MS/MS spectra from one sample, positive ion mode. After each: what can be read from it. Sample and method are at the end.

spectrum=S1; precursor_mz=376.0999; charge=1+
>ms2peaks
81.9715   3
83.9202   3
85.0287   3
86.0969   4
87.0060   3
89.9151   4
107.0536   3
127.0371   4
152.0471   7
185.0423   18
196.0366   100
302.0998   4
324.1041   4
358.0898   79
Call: Best ion formula, uncertain: C16H19NNaO8+. It comes off at 2.4 min.
Peak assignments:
152.0471 = C9H7NNa+
185.0423 = C6H10NaO5+
196.0366 = C10H7NNaO2+
302.0998 = C14H17NNaO5+ (loss of C2H2O3)
358.0898 = C16H17NNaO7+ (loss of H2O)
Chance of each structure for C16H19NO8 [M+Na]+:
16% O=C(O)C(O)c1cn(C2OC(CO)C(O)C(O)C2O)c2ccccc12 (in silico)
84% none of these

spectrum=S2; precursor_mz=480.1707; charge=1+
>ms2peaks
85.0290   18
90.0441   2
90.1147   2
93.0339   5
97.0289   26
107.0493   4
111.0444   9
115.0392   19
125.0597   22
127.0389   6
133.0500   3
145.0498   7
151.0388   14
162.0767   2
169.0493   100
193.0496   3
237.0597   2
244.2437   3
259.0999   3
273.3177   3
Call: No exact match. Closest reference: Primeverin, COC(=O)c1ccc(OC)cc1OC1OC(COC2OCC(O)C(O)C2O)C(O)C(O)C1O ([M+NH4]+ 494.1868), shifted by -14.0157 (-CH2). Ion C19H30NO13+, neutral C19H26O13. The formula is firmer than the structure. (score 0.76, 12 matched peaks). It comes off at 2.4 min.
Peak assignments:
85.0290 = C4H5O2+
93.0339 = C6H5O+
97.0289 = C5H5O2+
107.0493 = C7H7O+
111.0444 = C6H7O2+
115.0392 = C5H7O3+
125.0597 = C7H9O2+
127.0389 = C6H7O3+
133.0500 = C5H9O4+
145.0498 = C6H9O4+
151.0388 = C8H7O3+
169.0493 = C8H9O4+
193.0496 = C10H9O4+

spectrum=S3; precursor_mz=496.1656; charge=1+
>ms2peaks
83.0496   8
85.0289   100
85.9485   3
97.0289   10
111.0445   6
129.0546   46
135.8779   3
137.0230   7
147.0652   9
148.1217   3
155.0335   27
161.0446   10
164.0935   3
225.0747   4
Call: C19H30NO14+; most likely C19H26O14 as [M+NH4]+. No structure assigned. It comes off at 2.4 min.
Peak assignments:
83.0496 = C5H7O+
85.0289 = C4H5O2+
97.0289 = C5H5O2+
111.0445 = C6H7O2+
129.0546 = C6H9O3+
137.0230 = C7H5O3+
147.0652 = C6H11O4+
155.0335 = C7H7O4+
161.0446 = C6H9O5+

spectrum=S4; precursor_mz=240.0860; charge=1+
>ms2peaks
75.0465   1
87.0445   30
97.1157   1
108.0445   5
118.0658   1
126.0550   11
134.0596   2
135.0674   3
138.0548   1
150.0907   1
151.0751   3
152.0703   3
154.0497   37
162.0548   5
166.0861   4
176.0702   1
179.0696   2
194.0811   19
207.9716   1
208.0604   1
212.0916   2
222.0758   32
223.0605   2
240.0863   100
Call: C11H14NO5+; most likely C11H13NO5 as [M+H]+. No structure assigned. It comes off at 2.7 min.
Peak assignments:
87.0445 = C4H7O2+
108.0445 = C6H6NO+
126.0550 = C6H8NO2+
134.0596 = C8H8NO+
151.0751 = C9H11O2+ (loss of C2H3NO3)
152.0703 = C8H10NO2+ (loss of C3H4O3)
154.0497 = C7H8NO3+ (loss of C4H6O2)
162.0548 = C9H8NO2+ (loss of C2H6O3)
166.0861 = C9H12NO2+ (loss of C2H2O3)
176.0702 = C10H10NO2+ (loss of CH2O2 + H2O)
179.0696 = C10H11O3+ (loss of CH3NO2)
194.0811 = C10H12NO3+ (loss of CH2O2)
212.0916 = C10H14NO4+ (loss of CO)
222.0758 = C11H12NO4+ (loss of H2O)
223.0605 = C11H11O5+ (loss of NH3)
240.0863 = precursor

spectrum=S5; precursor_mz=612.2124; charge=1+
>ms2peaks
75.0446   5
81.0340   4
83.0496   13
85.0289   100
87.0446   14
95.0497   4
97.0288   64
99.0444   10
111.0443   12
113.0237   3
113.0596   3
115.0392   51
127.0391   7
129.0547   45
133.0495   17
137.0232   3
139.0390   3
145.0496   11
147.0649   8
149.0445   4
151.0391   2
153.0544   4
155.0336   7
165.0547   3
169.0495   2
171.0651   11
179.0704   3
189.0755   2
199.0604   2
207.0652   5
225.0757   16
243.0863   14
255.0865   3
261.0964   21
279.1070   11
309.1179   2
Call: Composition C24H38NO17+; not identified further. It comes off at 2.7 min.
Peak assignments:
75.0446 = C3H7O2+
81.0340 = C5H5O+
83.0496 = C5H7O+
85.0289 = C4H5O2+
87.0446 = C4H7O2+
95.0497 = C6H7O+
97.0288 = C5H5O2+
99.0444 = C5H7O2+
111.0443 = C6H7O2+
115.0392 = C5H7O3+
127.0391 = C6H7O3+
129.0547 = C6H9O3+
133.0495 = C5H9O4+
145.0496 = C6H9O4+
147.0649 = C6H11O4+
153.0544 = C8H9O3+
155.0336 = C7H7O4+
171.0651 = C8H11O4+
207.0652 = C11H11O4+
225.0757 = C11H13O5+
243.0863 = C11H15O6+
261.0964 = C11H17O7+
279.1070 = C11H19O8+

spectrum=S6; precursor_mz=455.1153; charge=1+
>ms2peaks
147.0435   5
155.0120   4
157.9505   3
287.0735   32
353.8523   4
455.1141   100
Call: Composition C18H24NaO12+; not identified further. It comes off at 2.7 min.
Peak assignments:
147.0435 = C9H7O2+
287.0735 = C10H16NaO8+
455.1141 = precursor
Chance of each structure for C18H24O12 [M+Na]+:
24% COC(=O)c1cc(OC2OCC(O)C(OC3OCC(O)(CO)C3O)C2O)ccc1O
76% none of these

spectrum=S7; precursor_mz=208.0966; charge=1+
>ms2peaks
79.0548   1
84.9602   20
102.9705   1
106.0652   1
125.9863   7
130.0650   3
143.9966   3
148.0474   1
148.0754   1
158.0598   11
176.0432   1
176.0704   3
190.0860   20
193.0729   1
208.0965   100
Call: Composition C11H14NO3+; not identified further. It comes off at 2.7 min.
Peak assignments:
106.0652 = C7H8N+
130.0650 = C9H8N+ (loss of C2H6O3)
158.0598 = C10H8NO+ (loss of CH6O2)
176.0704 = C10H10NO2+ (loss of CH4O)
190.0860 = C11H12NO2+ (loss of H2O)
208.0965 = precursor

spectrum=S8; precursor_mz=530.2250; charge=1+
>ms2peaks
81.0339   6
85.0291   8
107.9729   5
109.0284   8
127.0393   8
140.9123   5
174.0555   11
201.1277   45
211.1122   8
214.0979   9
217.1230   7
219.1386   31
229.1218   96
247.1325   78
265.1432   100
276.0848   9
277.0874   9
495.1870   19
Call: C24H36NO12+; most likely C24H32O12 as [M+NH4]+. No structure assigned. It comes off at 2.8 min.
Peak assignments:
81.0339 = C5H5O+
85.0291 = C4H5O2+
109.0284 = C6H5O2+
127.0393 = C6H7O3+
174.0555 = C10H8NO2+
201.1277 = C14H17O+
211.1122 = C15H15O+
217.1230 = C14H17O2+
219.1386 = C14H19O2+
229.1218 = C15H17O2+
247.1325 = C15H19O3+
265.1432 = C15H21O4+
495.1870 = C24H31O11+ (loss of H2O + NH3)

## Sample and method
Sample origin: Stachytarpheta cayennensis
Acquired on: Q Exactive
Latitude and longitude as deposited: 21.62 N, 158.01 W
Material: plant
Extract: methanol-water (4:1)
Method: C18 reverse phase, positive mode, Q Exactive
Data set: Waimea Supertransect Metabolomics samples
